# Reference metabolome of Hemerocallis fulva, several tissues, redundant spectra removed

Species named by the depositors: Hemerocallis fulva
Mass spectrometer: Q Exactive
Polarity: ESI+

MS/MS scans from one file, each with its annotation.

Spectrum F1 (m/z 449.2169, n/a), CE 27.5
Strong (over 10%) at m/z 145.101 [C11H13+],105.070 [C8H9+],127.039 [C6H7O3+],159.117 [C12H15+],201.164 [C15H21+],119.086 [C9H11+],93.070 [C7H9+],449.218 [C24H33O8+ precursor],81.071 [C6H9+],69.034 [C4H5O+],95.086 [C7H11+],85.029 [C4H5O2+],81.034 [C5H5O+],107.086 [C8H11+],143.085 [C11H11+],131.086 [C10H11+],157.101 [C12H13+],91.055 [C7H7+].
Interpretation: Composition C24H33O8+; not identified further. Class: Prenol lipids.

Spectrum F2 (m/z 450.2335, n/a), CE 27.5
Strong (over 10%) at m/z 253.143 [C14H21O4+],147.117 [C11H15+],165.127 [C11H17O+],229.143 [C12H21O4+],288.058,105.070 [C8H9+],81.071 [C6H9+],235.133 [C14H19O3+],97.065 [C6H9O+],123.117 [C9H15+],93.070 [C7H9+],107.086 [C8H11+],193.122 [C12H17O2+],119.086 [C9H11+],259.096,121.101 [C9H13+],121.065 [C8H9O+],287.055.
Interpretation: Likely formula C20H32O10 ([M+NH4]+, ion C20H36NO10+).

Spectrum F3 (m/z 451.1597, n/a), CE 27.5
Strong (over 10%) at m/z 259.096 [C15H15O4+],189.091 [C12H13O2+],95.050 [C6H7O+],451.160 [C22H27O10+ precursor],161.060 [C10H9O2+],277.107 [C15H17O5+],213.091 [C14H13O2+],231.101 [C14H15O3+],195.080 [C14H11O+],67.055 [C5H7+],215.070 [C13H11O3+],97.065 [C6H9O+],70.066,163.039 [C9H7O3+],160.052 [C10H8O2+•],86.097,120.081,167.085 [C13H11+].
Interpretation: Formula C22H26O10 ([M+H]+), rings plus double bonds: 10. No structure assigned.

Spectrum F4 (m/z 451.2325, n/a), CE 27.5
Strong (over 10%) at m/z 147.117 [C11H15+],163.039 [C9H7O3+],259.097 [C15H15O4+],119.086 [C9H11+],105.070 [C8H9+],81.071 [C6H9+],95.086 [C7H11+],69.071 [C5H9+],93.070 [C7H9+],107.086 [C8H11+],85.029 [C4H5O2+],97.065 [C6H9O+],91.055 [C7H7+],69.034 [C4H5O+],81.034 [C5H5O+],121.101 [C9H13+],133.102 [C10H13+],145.101 [C11H13+].
Interpretation: Composition C24H35O8+; not identified further. Class: Prenol lipids.

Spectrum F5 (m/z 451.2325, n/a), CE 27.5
Strong (over 10%) at m/z 119.086 [C9H11+],147.117 [C11H15+],163.039 [C9H7O3+],259.096 [C15H15O4+],105.070 [C8H9+],81.071 [C6H9+],93.070 [C7H9+],107.086 [C8H11+],85.029 [C4H5O2+],95.086 [C7H11+],109.101 [C8H13+],69.071 [C5H9+],91.055 [C7H7+],69.034 [C4H5O+],145.101 [C11H13+],133.101 [C10H13+],81.034 [C5H5O+],121.101 [C9H13+].
Interpretation: Composition C24H35O8+; not identified further. Class: Prenol lipids.

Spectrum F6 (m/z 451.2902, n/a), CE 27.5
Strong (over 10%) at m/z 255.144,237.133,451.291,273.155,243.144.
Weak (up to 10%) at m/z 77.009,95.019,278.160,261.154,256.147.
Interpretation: No confident match or formula.

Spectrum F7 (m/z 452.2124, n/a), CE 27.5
Strong (over 10%) at m/z 169.122 [C10H17O2+],81.071 [C6H9+],85.029 [C4H5O2+],127.039 [C6H7O3+],69.034 [C4H5O+],151.112 [C10H15O+],81.034 [C5H5O+],187.133 [C10H19O3+],109.029 [C6H5O2+],97.029 [C5H5O2+],109.102 [C8H13+],87.008 [C3H3O3+],105.019 [C3H5O4+],123.117 [C9H15+],145.050 [C6H9O4+],70.066,79.055 [C6H7+],71.050 [C4H7O+].
Interpretation: Likely formula C19H30O11 ([M+NH4]+, ion C19H34NO11+).

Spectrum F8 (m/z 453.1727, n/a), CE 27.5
Strong (over 10%) at m/z 453.173 [C20H30NaO10+ precursor],291.120 [C14H20NaO5+].
Weak (up to 10%) at m/z 203.052 [C6H12NaO6+],229.120 [C13H18NaO2+],70.066,120.081,273.110 [C14H18NaO4+],93.070 [C7H9+],107.086 [C8H11+],100.113,409.185,69.034,81.070.
Interpretation: Likely formula C20H30O10 ([M+Na]+, ion C20H30NaO10+).

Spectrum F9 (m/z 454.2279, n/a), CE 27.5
Strong (over 10%) at m/z 145.122 [C8H17O2+],85.029 [C4H5O2+],127.039 [C6H7O3+],193.050 [C10H9O4+],109.102 [C8H13+],105.019 [C3H5O4+],87.008 [C3H3O3+],97.029 [C5H5O2+],99.081 [C6H11O+],189.148 [C10H21O3+],69.034 [C4H5O+],81.034 [C5H5O+],109.029 [C6H5O2+],71.050 [C4H7O+],71.086 [C5H11+],145.049 [C6H9O4+],292.060,159.029 [C6H7O5+].
Interpretation: Likely formula C19H32O11 ([M+NH4]+, ion C19H36NO11+).

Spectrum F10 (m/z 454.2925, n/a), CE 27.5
Strong (over 10%) at m/z 313.273 [C19H37O3+],62.061 [C2H8NO+],57.071 [C4H9+],71.086 [C5H11+],282.279 [C18H36NO+].
Weak (up to 10%) at m/z 85.102 [C6H13+],95.086 [C7H11+],81.071 [C6H9+],155.010 [C3H8O5P+],393.240 [C19H38O6P+ (loss of C2H7NO)],98.985 [H4O4P+],67.055 [C5H7+],83.086,57.034,109.101,69.071.
Interpretation: Lipid: LPE 16:0 (C21H44NO7P, [M+H]+).

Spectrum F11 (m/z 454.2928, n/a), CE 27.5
Strong (over 10%) at m/z 313.274 [C19H37O3+],57.071 [C4H9+],71.086 [C5H11+],85.102 [C6H13+].
Weak (up to 10%) at m/z 95.086 [C7H11+],57.034 [C3H5O+],81.071 [C6H9+],67.055 [C5H7+],83.086 [C6H11+],109.102 [C8H13+],69.071 [C5H9+],282.279,89.060,55.055.
Interpretation: Level 3: LPE 16:0 | C21H44NO7P | [M+H]+.

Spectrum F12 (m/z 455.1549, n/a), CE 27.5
Strong (over 10%) at m/z 193.050 [C10H9O4+].
Weak (up to 10%) at m/z 83.050.
Interpretation: Composition C21H27O11+; not identified further.

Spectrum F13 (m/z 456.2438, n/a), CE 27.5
Strong (over 10%) at m/z 59.050 [C3H7O+],191.164 [C10H23O3+],115.112 [C7H15O+],85.029 [C4H5O2+],57.071 [C4H9+].
Weak (up to 10%) at m/z 69.034 [C4H5O+],87.008 [C3H3O3+],97.029 [C5H5O2+],127.039 [C6H7O3+],81.034 [C5H5O+],105.018 [C3H5O4+],109.029 [C6H5O2+],173.154 [C10H21O2+],145.050 [C6H9O4+],91.055 [C7H7+],81.070,55.019,167.071.
Interpretation: Likely formula C19H34O11 ([M+NH4]+, ion C19H38NO11+). Class: Fatty Acyls.

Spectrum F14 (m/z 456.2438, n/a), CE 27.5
Strong (over 10%) at m/z 59.050 [C3H7O+],191.164 [C10H23O3+],115.112 [C7H15O+],85.029 [C4H5O2+],57.071 [C4H9+],127.039 [C6H7O3+],87.008 [C3H3O3+].
Weak (up to 10%) at m/z 105.018 [C3H5O4+],69.034 [C4H5O+],97.029 [C5H5O2+],81.034 [C5H5O+],73.029 [C3H5O2+],109.029 [C6H5O2+],145.050 [C6H9O4+],173.153 [C10H21O2+],99.044 [C5H7O2+],55.019,91.055.
Interpretation: Likely formula C19H34O11 ([M+NH4]+, ion C19H38NO11+). Class: Fatty Acyls.

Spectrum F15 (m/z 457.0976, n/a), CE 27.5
Strong (over 10%) at m/z 209.044 [C10H9O5+],163.039 [C9H7O3+],85.029 [C4H5O2+].
Weak (up to 10%) at m/z 69.034 [C4H5O+],127.039 [C6H7O3+],192.042,81.034 [C5H5O+],109.029 [C6H5O2+].
Interpretation: Composition C19H21O13+; not identified further.

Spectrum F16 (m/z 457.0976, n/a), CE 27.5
Strong (over 10%) at m/z 209.044 [C10H9O5+].
Weak (up to 10%) at m/z 123.008,191.034.
Interpretation: Composition C19H21O13+; not identified further.

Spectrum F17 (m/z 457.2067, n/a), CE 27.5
Strong (over 10%) at m/z 209.153 [C13H21O2+],133.101 [C10H13+],151.112 [C10H15O+],165.127 [C11H17O+],191.143 [C13H19O+],137.096 [C9H13O+],85.029 [C4H5O2+],121.101 [C9H13+],173.132 [C13H17+],69.034 [C4H5O+],107.086 [C8H11+],127.039 [C6H7O3+],81.034 [C5H5O+],81.070 [C6H9+].
Weak (up to 10%) at m/z 105.070 [C8H9+],149.096 [C10H13O+],149.132 [C11H17+],109.029 [C6H5O2+].
Interpretation: Composition C22H33O10+; not identified further. Class: Fatty Acyls.

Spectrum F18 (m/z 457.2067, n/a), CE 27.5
Strong (over 10%) at m/z 209.154 [C13H21O2+],133.101 [C10H13+],173.132 [C13H17+],191.143 [C13H19O+],165.127 [C11H17O+],85.029 [C4H5O2+],105.070 [C8H9+],131.085 [C10H11+],137.096 [C9H13O+],151.112 [C10H15O+],127.039 [C6H7O3+],69.034 [C4H5O+],121.101 [C9H13+],107.086 [C8H11+],81.034 [C5H5O+],109.029 [C6H5O2+],87.008 [C3H3O3+],145.101 [C11H13+].
Interpretation: Likely formula C22H32O10 ([M+H]+, ion C22H33O10+). Class: Fatty Acyls.
Possible structures for C22H32O10 [M+H]+ (probability): CC1=CC(=O)CC(C)(C)C1C=CC(C)OC1OC(COC(=O)CC(=O)O)C(O)C(O)C1O (in silico) 0.19; not listed 0.81

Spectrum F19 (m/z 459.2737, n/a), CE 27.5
Strong (over 10%) at m/z 215.143 [C15H19O+],459.274 [C27H39O6+ precursor],441.262,55.055 [C4H7+],117.070 [C9H9+],125.096 [C8H13O+],79.055 [C6H7+],67.055 [C5H7+],97.102 [C7H13+],91.055 [C7H7+],367.226 [C24H31O3+ (loss of C3H8O3)],131.086 [C10H11+],81.071 [C6H9+],189.112 [C9H17O4+],105.070 [C8H9+],129.070 [C10H9+],83.086 [C6H11+],93.070 [C7H9+].
Interpretation: Composition C27H39O6+; not identified further.

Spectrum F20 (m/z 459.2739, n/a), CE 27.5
Strong (over 10%) at m/z 215.143 [C15H19O+],459.273 [C27H39O6+ precursor],117.070 [C9H9+],441.263 [C27H37O5+ (loss of H2O)],67.055 [C5H7+],79.055 [C6H7+],55.055 [C4H7+],97.102 [C7H13+],125.096 [C8H13O+],367.227 [C24H31O3+ (loss of C3H8O3)],131.086 [C10H11+],91.055 [C7H7+],81.071 [C6H9+],105.070 [C8H9+],227.127 [C12H19O4+],189.112 [C9H17O4+],107.086 [C8H11+],129.070 [C10H9+].
Interpretation: Composition C27H39O6+; not identified further.
